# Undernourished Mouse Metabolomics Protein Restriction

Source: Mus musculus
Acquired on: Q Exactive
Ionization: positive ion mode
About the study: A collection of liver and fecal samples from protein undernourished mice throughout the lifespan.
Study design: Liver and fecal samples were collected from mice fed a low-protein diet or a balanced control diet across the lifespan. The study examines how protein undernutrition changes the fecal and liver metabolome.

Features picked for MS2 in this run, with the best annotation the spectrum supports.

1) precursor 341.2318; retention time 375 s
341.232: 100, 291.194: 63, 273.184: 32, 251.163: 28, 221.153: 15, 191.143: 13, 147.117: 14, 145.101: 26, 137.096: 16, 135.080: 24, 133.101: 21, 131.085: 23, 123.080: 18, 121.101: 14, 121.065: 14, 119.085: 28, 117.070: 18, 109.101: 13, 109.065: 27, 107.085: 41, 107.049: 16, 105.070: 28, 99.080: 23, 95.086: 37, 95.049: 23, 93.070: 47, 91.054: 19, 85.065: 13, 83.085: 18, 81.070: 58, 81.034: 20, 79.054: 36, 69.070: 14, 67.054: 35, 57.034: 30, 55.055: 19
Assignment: Fragment formulas: 291.194 C18H27O3+, 93.070 C7H9+, 81.070 C6H9+. The ion is C19H33O5+. Estimated probability 0.98.

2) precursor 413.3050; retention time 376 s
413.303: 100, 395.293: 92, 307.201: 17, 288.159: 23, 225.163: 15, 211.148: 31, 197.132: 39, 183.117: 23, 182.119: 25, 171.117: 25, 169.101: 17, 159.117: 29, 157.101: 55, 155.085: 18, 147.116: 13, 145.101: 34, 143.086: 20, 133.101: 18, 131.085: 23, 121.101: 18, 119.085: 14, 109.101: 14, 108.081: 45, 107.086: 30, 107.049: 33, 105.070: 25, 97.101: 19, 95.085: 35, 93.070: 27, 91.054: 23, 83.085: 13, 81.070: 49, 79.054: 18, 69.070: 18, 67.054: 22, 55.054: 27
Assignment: Fragments: 395.293 C27H39O2+, 157.101 C12H13+, 81.070 C6H9+. The ion is C27H41O3+. Estimated probability 1.00.

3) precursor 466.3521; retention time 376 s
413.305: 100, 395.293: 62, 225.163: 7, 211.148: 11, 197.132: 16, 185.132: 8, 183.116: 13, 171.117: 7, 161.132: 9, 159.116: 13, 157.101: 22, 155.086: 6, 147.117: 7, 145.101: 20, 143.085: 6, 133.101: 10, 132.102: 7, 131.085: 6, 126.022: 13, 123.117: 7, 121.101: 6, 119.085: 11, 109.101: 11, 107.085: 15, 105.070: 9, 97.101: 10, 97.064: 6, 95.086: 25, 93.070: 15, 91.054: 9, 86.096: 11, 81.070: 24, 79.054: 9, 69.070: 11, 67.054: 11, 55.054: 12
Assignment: Fragment formulas: 413.305 C27H41O3+, 395.293 C27H39O2+. The ion is C27H48NO5+. Likely class: Steroids and steroid derivatives. Estimated probability 0.99.

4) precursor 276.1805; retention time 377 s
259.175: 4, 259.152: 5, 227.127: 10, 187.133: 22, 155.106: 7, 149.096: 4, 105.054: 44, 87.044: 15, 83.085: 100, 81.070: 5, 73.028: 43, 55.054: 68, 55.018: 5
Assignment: Fragment formulas: 187.133 C10H19O3+, 105.054 C4H9O3+, 87.044 C4H7O2+, 83.085 C6H11+, 73.028 C3H5O2+, 55.054 C4H7+. The ion is C13H26NO5+. Estimated probability 1.00.

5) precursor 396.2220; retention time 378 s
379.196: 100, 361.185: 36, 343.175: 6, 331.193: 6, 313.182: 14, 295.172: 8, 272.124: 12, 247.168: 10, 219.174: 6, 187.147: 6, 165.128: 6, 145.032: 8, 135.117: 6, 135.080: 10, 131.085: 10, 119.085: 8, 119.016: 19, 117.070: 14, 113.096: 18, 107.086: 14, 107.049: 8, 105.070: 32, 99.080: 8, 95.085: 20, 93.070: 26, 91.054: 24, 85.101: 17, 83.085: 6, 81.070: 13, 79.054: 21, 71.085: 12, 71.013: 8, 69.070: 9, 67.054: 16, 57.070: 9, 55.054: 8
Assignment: Fragment formulas: 379.196 C17H31O9+, 361.185 C17H29O8+, 105.070 C8H9+, 93.070 C7H9+. Formula only (level 4): C17H30O9, [M+NH4]+.

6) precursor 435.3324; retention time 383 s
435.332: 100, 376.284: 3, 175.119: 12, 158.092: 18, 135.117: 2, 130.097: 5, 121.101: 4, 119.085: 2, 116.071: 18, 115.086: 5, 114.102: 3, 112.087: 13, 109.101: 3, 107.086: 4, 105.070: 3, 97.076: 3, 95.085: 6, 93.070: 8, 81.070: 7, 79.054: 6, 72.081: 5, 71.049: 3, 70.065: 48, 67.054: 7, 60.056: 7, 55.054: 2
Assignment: C24H43N4O3+; most likely C24H42N4O3 as [M+H]+. No structure assigned. Likely class: Carboxylic acids and derivatives. Estimated probability 0.98.

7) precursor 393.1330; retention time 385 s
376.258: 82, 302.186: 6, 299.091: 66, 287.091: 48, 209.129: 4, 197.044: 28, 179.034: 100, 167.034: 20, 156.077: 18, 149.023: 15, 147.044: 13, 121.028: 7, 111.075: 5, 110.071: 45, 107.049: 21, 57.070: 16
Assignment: Fragments: 299.091 C17H15O5+, 287.091 C16H15O5+, 179.034 C9H7O4+. C23H21O6+; most likely C23H20O6 as [M+H]+. No structure assigned. Estimated probability 0.96.
Chance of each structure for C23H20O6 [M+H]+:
- COc1cc(O)c(Cc2ccccc2O)c(O)c1C(=O)C=Cc1ccc(O)cc1: 0.18
- Methylphelligrin B, COc1cc(O)c2c(c1Cc1ccccc1O)OC(c1ccc(O)cc1)CC2=O: 0.08
- COc1cc(O)c(Cc2ccccc2O)c2c1C(=O)CC(c1ccc(O)cc1)O2 (in silico): 0.04
- not listed: 0.70

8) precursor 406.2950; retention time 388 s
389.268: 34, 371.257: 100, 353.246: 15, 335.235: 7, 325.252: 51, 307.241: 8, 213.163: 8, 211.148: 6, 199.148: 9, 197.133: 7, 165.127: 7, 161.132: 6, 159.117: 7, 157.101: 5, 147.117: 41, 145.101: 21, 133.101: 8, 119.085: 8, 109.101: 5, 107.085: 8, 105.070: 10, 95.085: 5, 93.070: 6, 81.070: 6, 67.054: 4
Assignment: Fragments: 389.268 C24H37O4+, 371.257 C24H35O3+, 325.252 C23H33O+, 147.117 C11H15+. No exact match. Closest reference: Dehydrocholic acid, CC(CCC(=O)O)C1CCC2C3C(=O)CC4CC(=O)CCC4(C)C3CC(=O)C12C ([M+NH4]+ 420.2744), shifted by -13.9793 (+H2 -O). Formula C24H36O4, [M+NH4]+. Treat the relationship as a lead only.
